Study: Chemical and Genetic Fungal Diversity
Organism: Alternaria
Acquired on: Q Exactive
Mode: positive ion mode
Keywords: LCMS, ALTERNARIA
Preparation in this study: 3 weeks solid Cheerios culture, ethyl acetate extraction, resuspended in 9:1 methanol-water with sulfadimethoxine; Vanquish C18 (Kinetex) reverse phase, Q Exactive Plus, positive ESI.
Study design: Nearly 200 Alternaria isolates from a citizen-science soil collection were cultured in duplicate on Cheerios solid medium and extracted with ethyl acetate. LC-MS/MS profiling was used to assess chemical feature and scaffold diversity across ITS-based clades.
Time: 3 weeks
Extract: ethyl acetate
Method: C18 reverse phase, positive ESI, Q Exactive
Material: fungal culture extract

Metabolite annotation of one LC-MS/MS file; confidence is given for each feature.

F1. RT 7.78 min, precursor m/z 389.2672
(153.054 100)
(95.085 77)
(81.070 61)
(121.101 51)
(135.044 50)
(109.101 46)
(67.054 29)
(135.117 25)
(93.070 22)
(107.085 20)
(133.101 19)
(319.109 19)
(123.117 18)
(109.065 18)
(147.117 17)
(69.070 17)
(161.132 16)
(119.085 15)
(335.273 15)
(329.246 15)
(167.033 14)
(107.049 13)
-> Composition C24H37O4+; not identified further.
Fragment ions: 329.246 C22H33O2+ (loss of C2H4O2); 167.033 C8H7O4+; 161.132 C12H17+; 153.054 C8H9O3+; 147.117 C11H15+; 135.117 C10H15+; 135.044 C8H7O2+; 133.101 C10H13+; 123.117 C9H15+; 121.101 C9H13+; 119.085 C9H11+; 109.101 C8H13+; 109.065 C7H9O+; 107.085 C8H11+; 107.049 C7H7O+; 95.085 C7H11+; 93.070 C7H9+; 81.070 C6H9+; 69.070 C5H9+; 67.054 C5H7+

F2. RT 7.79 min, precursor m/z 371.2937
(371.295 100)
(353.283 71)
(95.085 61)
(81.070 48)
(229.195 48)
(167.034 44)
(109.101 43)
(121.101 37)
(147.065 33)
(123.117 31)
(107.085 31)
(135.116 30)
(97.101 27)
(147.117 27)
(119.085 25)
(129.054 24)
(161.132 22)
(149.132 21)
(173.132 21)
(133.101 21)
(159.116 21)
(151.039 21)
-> Composition C25H39O2+; not identified further.
Fragment ions: 371.295 C25H39O2+ precursor; 353.283 C25H37O+ (loss of H2O); 229.195 C17H25+ (loss of C8H14O2); 173.132 C13H17+ (loss of C12H22O2); 161.132 C12H17+; 159.116 C12H15+; 149.132 C11H17+; 147.117 C11H15+; 135.116 C10H15+; 133.101 C10H13+; 123.117 C9H15+; 121.101 C9H13+; 119.085 C9H11+; 109.101 C8H13+; 107.085 C8H11+; 97.101 C7H13+; 95.085 C7H11+; 81.070 C6H9+

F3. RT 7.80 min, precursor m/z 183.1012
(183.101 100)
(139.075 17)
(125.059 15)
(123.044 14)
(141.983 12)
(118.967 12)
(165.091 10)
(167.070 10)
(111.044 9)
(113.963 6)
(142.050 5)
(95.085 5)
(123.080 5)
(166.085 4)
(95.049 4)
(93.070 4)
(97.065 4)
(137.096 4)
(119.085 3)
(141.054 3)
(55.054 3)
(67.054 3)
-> C10H15O3+; most likely C10H14O3 as [M+H]+. No structure assigned.
Fragment ions: 183.101 C10H15O3+ precursor; 167.070 C9H11O3+ (loss of CH4); 165.091 C10H13O2+ (loss of H2O); 141.054 C7H9O3+ (loss of C3H6); 139.075 C8H11O2+ (loss of C2H4O); 137.096 C9H13O+ (loss of CH2O2); 125.059 C7H9O2+ (loss of C3H6O); 123.080 C8H11O+ (loss of C2H4O2); 123.044 C7H7O2+ (loss of C3H8O); 119.085 C9H11+ (loss of CH2O2 + H2O); 111.044 C6H7O2+ (loss of C4H8O); 97.065 C6H9O+ (loss of C4H6O2); 95.085 C7H11+ (loss of C3H4O3); 95.049 C6H7O+ (loss of C4H8O2); 93.070 C7H9+ (loss of C3H6O3); 67.054 C5H7+ (loss of C5H8O3); 55.054 C4H7+ (loss of C6H8O3)
